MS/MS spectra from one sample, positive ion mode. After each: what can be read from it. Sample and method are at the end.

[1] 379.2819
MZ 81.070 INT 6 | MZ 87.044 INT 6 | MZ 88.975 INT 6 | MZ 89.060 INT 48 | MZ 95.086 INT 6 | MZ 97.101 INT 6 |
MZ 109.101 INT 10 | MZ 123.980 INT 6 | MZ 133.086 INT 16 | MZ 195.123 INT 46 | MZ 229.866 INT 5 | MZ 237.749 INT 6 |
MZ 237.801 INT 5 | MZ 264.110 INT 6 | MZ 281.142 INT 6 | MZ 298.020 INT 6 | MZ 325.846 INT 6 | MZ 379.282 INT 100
Ion C21H40NaO4+, likely [M+Na]+ of C21H40O4; structure open. Estimated probability 0.94. Retention 6.5 min.
Peak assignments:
379.282 = C21H40NaO4+ (precursor)
109.101 = C8H13+
97.101 = C7H13+
95.086 = C7H11+
87.044 = C4H7O2+
81.070 = C6H9+

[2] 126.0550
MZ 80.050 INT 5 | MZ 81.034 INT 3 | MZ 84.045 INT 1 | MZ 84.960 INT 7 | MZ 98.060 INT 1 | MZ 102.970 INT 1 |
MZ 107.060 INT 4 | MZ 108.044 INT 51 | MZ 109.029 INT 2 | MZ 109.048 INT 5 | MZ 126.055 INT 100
Ion C6H8NO2+, likely [M+H]+ of C6H7NO2; structure open. Estimated probability 0.95. Retention 6.5 min.
Peak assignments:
126.055 = C6H8NO2+ (precursor)
108.044 = C6H6NO+ (loss of H2O)
81.034 = C5H5O+ (loss of CH3NO)
80.050 = C5H6N+ (loss of CH2O2)
Ranked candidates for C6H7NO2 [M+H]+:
0.11 4-aminobenzene-1,3-diol, Nc1ccc(O)cc1O
0.11 4-Aminocatechol, Nc1ccc(O)c(O)c1
0.07 3-aminobenzene-1,2-diol, Nc1cccc(O)c1O
0.05 2-aminobenzene-1,3-diol, Nc1c(O)cccc1O
0.04 aminohydroquinone, Nc1cc(O)ccc1O
0.62 something else

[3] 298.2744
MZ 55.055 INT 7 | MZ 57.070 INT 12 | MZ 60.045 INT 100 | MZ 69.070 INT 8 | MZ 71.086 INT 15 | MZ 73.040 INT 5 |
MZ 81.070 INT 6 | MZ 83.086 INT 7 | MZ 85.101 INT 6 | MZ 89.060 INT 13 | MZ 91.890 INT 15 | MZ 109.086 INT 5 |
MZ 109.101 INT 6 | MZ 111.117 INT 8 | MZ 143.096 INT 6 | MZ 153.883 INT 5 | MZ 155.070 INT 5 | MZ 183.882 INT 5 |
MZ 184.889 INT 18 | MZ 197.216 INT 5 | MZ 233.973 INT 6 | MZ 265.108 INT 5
The ion is C18H36NO2+. Estimated probability 1.00. Retention 6.5 min.
Peak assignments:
111.117 = C8H15+
109.101 = C8H13+
85.101 = C6H13+
83.086 = C6H11+
81.070 = C6H9+
71.086 = C5H11+
69.070 = C5H9+
60.045 = C2H6NO+
57.070 = C4H9+
55.055 = C4H7+
Ranked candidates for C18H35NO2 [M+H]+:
0.14 N-(2-oxoethyl)hexadecanamide, CCCCCCCCCCCCCCCC(=O)NCC=O
0.86 something else

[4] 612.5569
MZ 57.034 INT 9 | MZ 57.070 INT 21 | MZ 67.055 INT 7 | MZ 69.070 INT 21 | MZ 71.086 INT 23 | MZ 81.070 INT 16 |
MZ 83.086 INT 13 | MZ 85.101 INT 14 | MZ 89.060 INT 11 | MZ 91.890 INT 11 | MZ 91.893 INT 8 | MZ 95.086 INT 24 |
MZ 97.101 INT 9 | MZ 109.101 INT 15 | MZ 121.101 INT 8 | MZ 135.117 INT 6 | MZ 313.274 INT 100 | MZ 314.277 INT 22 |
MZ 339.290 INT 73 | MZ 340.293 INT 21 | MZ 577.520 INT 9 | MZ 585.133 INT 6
Fragments are those of a diacylglycerol. Mass fits DG 16:0_18:1, C37H70O5, as [M+NH4]+. Chain lengths come from the fragments; sn-positions and double-bond positions are open. Retention 6.6 min.
Peak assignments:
577.520 = C37H69O4+ (loss of H2O + NH3)
339.290 = C21H39O3+
313.274 = C19H37O3+
135.117 = C10H15+
121.101 = C9H13+
109.101 = C8H13+
97.101 = C7H13+
95.086 = C7H11+
85.101 = C6H13+
83.086 = C6H11+
81.070 = C6H9+
71.086 = C5H11+
69.070 = C5H9+
67.055 = C5H7+
57.070 = C4H9+
57.034 = C3H5O+

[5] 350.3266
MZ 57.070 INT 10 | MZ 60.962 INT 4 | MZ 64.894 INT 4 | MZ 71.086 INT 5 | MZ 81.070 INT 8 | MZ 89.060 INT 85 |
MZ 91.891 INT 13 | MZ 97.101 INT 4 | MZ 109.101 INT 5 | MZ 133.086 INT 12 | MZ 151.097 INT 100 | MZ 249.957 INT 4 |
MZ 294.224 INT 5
Ion C19H44NO4+, likely [M+NH4]+ of C19H40O4; structure open. Class: Organooxygen compounds. Estimated probability 0.92. Retention 6.7 min.
Peak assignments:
151.097 = C6H15O4+
109.101 = C8H13+
97.101 = C7H13+
81.070 = C6H9+
71.086 = C5H11+
57.070 = C4H9+
Ranked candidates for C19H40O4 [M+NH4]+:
0.50 2-[2-(2-tridecoxyethoxy)ethoxy]ethanol, CCCCCCCCCCCCCOCCOCCOCCO
0.09 2-[2-(2-tridecan-2-yloxyethoxy)ethoxy]ethanol, CCCCCCCCCCCC(C)OCCOCCOCCO
0.41 something else

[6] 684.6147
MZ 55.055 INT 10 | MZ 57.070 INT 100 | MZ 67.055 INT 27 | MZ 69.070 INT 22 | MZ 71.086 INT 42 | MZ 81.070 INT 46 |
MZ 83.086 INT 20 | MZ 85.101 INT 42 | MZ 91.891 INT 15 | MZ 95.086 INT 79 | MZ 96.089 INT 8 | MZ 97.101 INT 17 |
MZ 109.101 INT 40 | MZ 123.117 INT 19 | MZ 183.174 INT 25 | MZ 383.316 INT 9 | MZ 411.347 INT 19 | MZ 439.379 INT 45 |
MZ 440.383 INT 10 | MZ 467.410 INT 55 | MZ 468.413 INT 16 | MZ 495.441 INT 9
triacylglycerol; TG 38:0; C41H78O6; [M+NH4]+. Retention 6.7 min.
Peak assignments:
495.441 = C31H59O4+
467.410 = C29H55O4+
439.379 = C27H51O4+
411.347 = C25H47O4+
383.316 = C23H43O4+
183.174 = C12H23O+
123.117 = C9H15+
109.101 = C8H13+
97.101 = C7H13+
95.086 = C7H11+
85.101 = C6H13+
83.086 = C6H11+
81.070 = C6H9+
71.086 = C5H11+
69.070 = C5H9+
67.055 = C5H7+
57.070 = C4H9+
55.055 = C4H7+

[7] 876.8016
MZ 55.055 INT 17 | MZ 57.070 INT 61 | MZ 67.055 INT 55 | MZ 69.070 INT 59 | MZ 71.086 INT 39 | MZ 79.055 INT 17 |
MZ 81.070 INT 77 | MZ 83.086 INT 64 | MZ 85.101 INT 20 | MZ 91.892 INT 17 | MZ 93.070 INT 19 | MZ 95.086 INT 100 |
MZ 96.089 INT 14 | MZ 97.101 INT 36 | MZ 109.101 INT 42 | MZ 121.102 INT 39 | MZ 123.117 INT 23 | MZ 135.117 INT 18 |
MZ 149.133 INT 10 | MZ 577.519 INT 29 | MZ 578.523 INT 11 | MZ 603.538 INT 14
[M+NH4]+ of TG 52:2, C55H102O6 (rule-based lipid annotation). Retention 6.7 min.
Peak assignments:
577.519 = C37H69O4+
149.133 = C11H17+
135.117 = C10H15+
123.117 = C9H15+
121.102 = C9H13+
109.101 = C8H13+
97.101 = C7H13+
95.086 = C7H11+
93.070 = C7H9+
85.101 = C6H13+
83.086 = C6H11+
81.070 = C6H9+
79.055 = C6H7+
71.086 = C5H11+
69.070 = C5H9+
67.055 = C5H7+
57.070 = C4H9+
55.055 = C4H7+

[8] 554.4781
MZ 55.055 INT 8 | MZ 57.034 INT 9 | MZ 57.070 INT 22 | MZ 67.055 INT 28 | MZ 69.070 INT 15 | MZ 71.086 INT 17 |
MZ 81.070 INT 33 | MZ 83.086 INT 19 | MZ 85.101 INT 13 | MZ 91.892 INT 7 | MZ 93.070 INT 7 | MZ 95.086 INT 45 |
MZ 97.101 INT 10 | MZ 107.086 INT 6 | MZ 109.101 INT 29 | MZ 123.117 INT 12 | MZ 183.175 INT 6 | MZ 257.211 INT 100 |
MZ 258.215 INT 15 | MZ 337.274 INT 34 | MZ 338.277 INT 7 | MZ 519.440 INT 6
Head-group and chain ions give diacylglycerol: DG 12:0_18:2, C33H60O5, [M+NH4]+. Retention 6.7 min.
Peak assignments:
519.440 = C33H59O4+ (loss of H2O + NH3)
337.274 = C21H37O3+
257.211 = C15H29O3+
183.175 = C12H23O+
123.117 = C9H15+
109.101 = C8H13+
107.086 = C8H11+
97.101 = C7H13+
95.086 = C7H11+
93.070 = C7H9+
85.101 = C6H13+
83.086 = C6H11+
81.070 = C6H9+
71.086 = C5H11+
69.070 = C5H9+
67.055 = C5H7+
57.070 = C4H9+
57.034 = C3H5O+
55.055 = C4H7+

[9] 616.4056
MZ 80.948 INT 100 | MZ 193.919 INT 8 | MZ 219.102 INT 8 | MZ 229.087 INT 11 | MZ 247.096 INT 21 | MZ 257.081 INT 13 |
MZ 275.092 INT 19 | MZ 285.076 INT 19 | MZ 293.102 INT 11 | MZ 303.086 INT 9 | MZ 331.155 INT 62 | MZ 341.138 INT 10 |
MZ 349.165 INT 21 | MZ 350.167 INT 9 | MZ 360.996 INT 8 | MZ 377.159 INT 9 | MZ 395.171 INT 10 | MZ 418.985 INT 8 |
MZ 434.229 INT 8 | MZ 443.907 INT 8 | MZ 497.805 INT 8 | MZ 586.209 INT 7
No annotation. Retention 6.8 min.

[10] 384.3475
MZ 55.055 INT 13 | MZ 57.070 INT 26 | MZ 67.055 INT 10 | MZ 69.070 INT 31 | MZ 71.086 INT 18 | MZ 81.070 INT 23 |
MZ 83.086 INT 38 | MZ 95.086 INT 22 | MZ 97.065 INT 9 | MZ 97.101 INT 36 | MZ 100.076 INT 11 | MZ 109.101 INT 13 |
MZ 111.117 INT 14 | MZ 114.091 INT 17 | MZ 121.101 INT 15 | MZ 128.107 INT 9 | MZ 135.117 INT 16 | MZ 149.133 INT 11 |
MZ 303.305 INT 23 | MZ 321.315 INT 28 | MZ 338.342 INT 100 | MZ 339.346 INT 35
Ion C23H46NO3+, likely [M+H]+ of C23H45NO3; structure open. Estimated probability 0.94. Retention 6.8 min.
Peak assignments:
338.342 = C22H44NO+ (loss of CH2O2)
321.315 = C22H41O+ (loss of CH5NO2)
303.305 = C22H39+ (loss of CH7NO3)
149.133 = C11H17+
135.117 = C10H15+
128.107 = C7H14NO+
121.101 = C9H13+
114.091 = C6H12NO+
111.117 = C8H15+
109.101 = C8H13+
100.076 = C5H10NO+
97.101 = C7H13+
97.065 = C6H9O+
95.086 = C7H11+
83.086 = C6H11+
81.070 = C6H9+
71.086 = C5H11+
69.070 = C5H9+
67.055 = C5H7+
57.070 = C4H9+
55.055 = C4H7+
Ranked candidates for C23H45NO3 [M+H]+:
0.14 23-amino-23-oxotricosanoic acid, NC(=O)CCCCCCCCCCCCCCCCCCCCCC(=O)O
0.86 something else

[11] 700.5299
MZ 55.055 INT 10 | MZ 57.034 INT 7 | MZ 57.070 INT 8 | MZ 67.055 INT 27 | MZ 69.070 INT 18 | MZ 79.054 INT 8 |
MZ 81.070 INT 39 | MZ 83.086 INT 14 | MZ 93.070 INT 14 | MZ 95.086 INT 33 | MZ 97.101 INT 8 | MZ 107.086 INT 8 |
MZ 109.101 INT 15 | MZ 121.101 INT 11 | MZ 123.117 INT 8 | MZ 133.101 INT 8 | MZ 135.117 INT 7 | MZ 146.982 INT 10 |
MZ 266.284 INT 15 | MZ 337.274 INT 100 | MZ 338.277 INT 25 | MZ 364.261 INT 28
The ion is C39H75NO7P+. Estimated probability 1.00. Retention 6.8 min.
Peak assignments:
364.261 = C18H39NO4P+
337.274 = C21H37O3+
266.284 = C18H36N+
135.117 = C10H15+
133.101 = C10H13+
123.117 = C9H15+
121.101 = C9H13+
109.101 = C8H13+
107.086 = C8H11+
97.101 = C7H13+
95.086 = C7H11+
93.070 = C7H9+
83.086 = C6H11+
81.070 = C6H9+
79.054 = C6H7+
69.070 = C5H9+
67.055 = C5H7+
57.070 = C4H9+
57.034 = C3H5O+
55.055 = C4H7+

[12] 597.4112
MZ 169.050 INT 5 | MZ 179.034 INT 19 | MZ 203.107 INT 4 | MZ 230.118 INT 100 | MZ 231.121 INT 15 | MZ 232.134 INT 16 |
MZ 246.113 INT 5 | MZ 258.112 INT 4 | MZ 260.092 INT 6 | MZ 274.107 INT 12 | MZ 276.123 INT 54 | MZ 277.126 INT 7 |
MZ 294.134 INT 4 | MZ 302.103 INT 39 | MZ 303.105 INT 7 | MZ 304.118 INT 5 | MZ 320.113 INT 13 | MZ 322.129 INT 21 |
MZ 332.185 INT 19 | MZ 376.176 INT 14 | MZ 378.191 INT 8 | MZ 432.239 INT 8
No annotation. Retention 6.8 min.

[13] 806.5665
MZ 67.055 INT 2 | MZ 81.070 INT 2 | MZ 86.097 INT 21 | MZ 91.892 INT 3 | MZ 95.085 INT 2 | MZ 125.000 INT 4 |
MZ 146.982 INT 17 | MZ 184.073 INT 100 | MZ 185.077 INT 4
[M+H]+ of PC 38:6, C46H80NO8P. Estimated probability 0.95. Retention 6.8 min.
Peak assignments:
184.073 = C5H15NO4P+
125.000 = C2H6O4P+
86.097 = C5H12N+

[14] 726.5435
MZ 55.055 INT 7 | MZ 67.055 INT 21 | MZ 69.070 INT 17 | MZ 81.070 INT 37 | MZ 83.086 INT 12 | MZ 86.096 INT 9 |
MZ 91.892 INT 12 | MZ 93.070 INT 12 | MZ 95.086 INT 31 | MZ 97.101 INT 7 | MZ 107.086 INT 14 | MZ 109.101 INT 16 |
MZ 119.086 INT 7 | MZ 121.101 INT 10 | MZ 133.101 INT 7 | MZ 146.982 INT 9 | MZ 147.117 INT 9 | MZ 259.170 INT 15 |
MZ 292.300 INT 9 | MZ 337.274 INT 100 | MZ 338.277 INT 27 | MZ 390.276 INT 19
The ion is C41H77NO7P+. Class: Glycerophospholipids. Estimated probability 1.00. Retention 6.9 min.
Peak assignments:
390.276 = C24H38O4+•
337.274 = C21H37O3+
292.300 = C20H38N+
259.170 = C17H23O2+
147.117 = C11H15+
133.101 = C10H13+
121.101 = C9H13+
119.086 = C9H11+
109.101 = C8H13+
107.086 = C8H11+
97.101 = C7H13+
95.086 = C7H11+
93.070 = C7H9+
86.096 = C5H12N+
83.086 = C6H11+
81.070 = C6H9+
69.070 = C5H9+
67.055 = C5H7+
55.055 = C4H7+

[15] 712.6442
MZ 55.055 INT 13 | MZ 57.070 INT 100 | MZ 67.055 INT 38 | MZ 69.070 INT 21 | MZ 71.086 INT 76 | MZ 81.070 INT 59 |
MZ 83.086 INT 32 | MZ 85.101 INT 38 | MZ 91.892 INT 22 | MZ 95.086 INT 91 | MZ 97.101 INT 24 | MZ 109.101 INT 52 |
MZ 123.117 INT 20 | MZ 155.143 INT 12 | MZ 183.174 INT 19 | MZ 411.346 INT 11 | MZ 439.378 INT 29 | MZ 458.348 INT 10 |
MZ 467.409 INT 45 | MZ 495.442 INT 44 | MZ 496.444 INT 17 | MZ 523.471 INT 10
Level 3: TG 40:0 | C43H82O6 | [M+NH4]+. Retention 6.9 min.
Peak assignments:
523.471 = C33H63O4+
495.442 = C31H59O4+
467.409 = C29H55O4+
458.348 = C25H48NO6+
439.378 = C27H51O4+
183.174 = C12H23O+
155.143 = C10H19O+
123.117 = C9H15+
109.101 = C8H13+
97.101 = C7H13+
95.086 = C7H11+
85.101 = C6H13+
83.086 = C6H11+
81.070 = C6H9+
71.086 = C5H11+
69.070 = C5H9+
67.055 = C5H7+
57.070 = C4H9+
55.055 = C4H7+

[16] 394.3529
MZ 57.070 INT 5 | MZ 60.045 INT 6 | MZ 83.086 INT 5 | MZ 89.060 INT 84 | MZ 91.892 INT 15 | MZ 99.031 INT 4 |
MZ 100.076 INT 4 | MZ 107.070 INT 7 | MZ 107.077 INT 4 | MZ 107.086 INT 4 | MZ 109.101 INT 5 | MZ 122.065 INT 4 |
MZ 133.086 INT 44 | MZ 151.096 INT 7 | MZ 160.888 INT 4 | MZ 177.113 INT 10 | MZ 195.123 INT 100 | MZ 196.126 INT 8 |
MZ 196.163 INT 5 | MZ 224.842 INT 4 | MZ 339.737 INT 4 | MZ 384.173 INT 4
Ion C21H48NO5+, likely [M+NH4]+ of C21H44O5; structure open. Class: Organooxygen compounds. Estimated probability 0.96. Retention 7.0 min.
Peak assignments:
195.123 = C8H19O5+
151.096 = C6H15O4+
109.101 = C8H13+
107.086 = C8H11+
107.070 = C4H11O3+
83.086 = C6H11+
57.070 = C4H9+
Ranked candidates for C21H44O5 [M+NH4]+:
0.13 2-[2-[2-(2-tridecoxyethoxy)ethoxy]ethoxy]ethanol, CCCCCCCCCCCCCOCCOCCOCCOCCO
0.06 2-[2-[2-(2-tridecan-7-yloxyethoxy)ethoxy]ethoxy]ethanol, CCCCCCC(CCCCCC)OCCOCCOCCOCCO
0.04 CCCCCCCCCCCC(C)OCCOCCOCCOCCO (in silico)
0.77 something else

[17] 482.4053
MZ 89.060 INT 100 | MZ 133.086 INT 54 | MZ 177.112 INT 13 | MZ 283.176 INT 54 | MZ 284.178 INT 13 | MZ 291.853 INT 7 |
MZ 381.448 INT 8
Ion C25H56NO7+, likely [M+NH4]+ of C25H52O7; structure open. Class: Organooxygen compounds. Estimated probability 0.92. Retention 7.0 min.
Peak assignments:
283.176 = C12H27O7+
Ranked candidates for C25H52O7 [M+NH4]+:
0.28 CCCCCCCCCCCCCOCCOCCOCCOCCOCCOCCO
0.06 CCCCCCCCCCCC(C)OCCOCCOCCOCCOCCOCCO (in silico)
0.66 something else

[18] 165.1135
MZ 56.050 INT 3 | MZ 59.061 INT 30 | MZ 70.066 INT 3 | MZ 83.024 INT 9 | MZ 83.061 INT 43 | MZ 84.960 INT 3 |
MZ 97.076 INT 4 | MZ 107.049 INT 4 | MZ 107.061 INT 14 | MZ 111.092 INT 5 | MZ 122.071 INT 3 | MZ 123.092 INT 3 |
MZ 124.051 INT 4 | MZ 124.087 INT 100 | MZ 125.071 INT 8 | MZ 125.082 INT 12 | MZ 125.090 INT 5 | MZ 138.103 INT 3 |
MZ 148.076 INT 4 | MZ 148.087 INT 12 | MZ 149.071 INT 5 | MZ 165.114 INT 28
The ion is C8H13N4+. Estimated probability 1.00. Retention 7.0 min.
Peak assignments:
165.114 = C8H13N4+ (precursor)
148.087 = C8H10N3+ (loss of NH3)
125.082 = C5H9N4+ (loss of C3H4)
124.087 = C6H10N3+ (loss of C2H3N)
111.092 = C6H11N2+ (loss of C2H2N2)
107.061 = C6H7N2+ (loss of C2H6N2)
97.076 = C5H9N2+ (loss of C3H4N2)
83.061 = C4H7N2+ (loss of C4H6N2)
59.061 = C2H7N2+

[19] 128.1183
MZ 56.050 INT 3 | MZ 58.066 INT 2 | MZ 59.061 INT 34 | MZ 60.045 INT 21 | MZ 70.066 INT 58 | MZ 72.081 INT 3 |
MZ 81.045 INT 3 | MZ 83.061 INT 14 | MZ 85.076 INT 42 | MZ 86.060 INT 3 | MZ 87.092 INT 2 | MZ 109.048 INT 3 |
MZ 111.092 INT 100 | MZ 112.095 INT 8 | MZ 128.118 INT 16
The ion is C6H14N3+. Estimated probability 1.00. Retention 7.1 min.
Peak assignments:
128.118 = C6H14N3+ (precursor)
111.092 = C6H11N2+ (loss of NH3)
85.076 = C4H9N2+ (loss of C2H5N)
83.061 = C4H7N2+ (loss of C2H7N)
70.066 = C4H8N+ (loss of C2H6N2)
59.061 = C2H7N2+ (loss of C4H7N)
Ranked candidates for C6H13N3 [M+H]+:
0.10 2-(2-methyl-4,5-dihydroimidazol-1-yl)ethanamine, CC1=NCCN1CCN
0.90 something else

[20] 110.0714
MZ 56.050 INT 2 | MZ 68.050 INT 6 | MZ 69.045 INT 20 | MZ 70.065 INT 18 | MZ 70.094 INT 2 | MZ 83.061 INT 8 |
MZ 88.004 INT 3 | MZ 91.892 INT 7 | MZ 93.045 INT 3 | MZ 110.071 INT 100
The ion is C5H8N3+. Estimated probability 1.00. Retention 7.1 min.
Peak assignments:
110.071 = C5H8N3+ (precursor)
93.045 = C5H5N2+ (loss of NH3)
83.061 = C4H7N2+ (loss of HCN)
70.065 = C4H8N+ (loss of CN2)
69.045 = C3H5N2+ (loss of C2H3N)
68.050 = C4H6N+ (loss of CH2N2)
56.050 = C3H6N+ (loss of C2H2N2)

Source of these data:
Source: Homo sapiens
Acquired on: Q Exactive
Material: human milk
MassIVE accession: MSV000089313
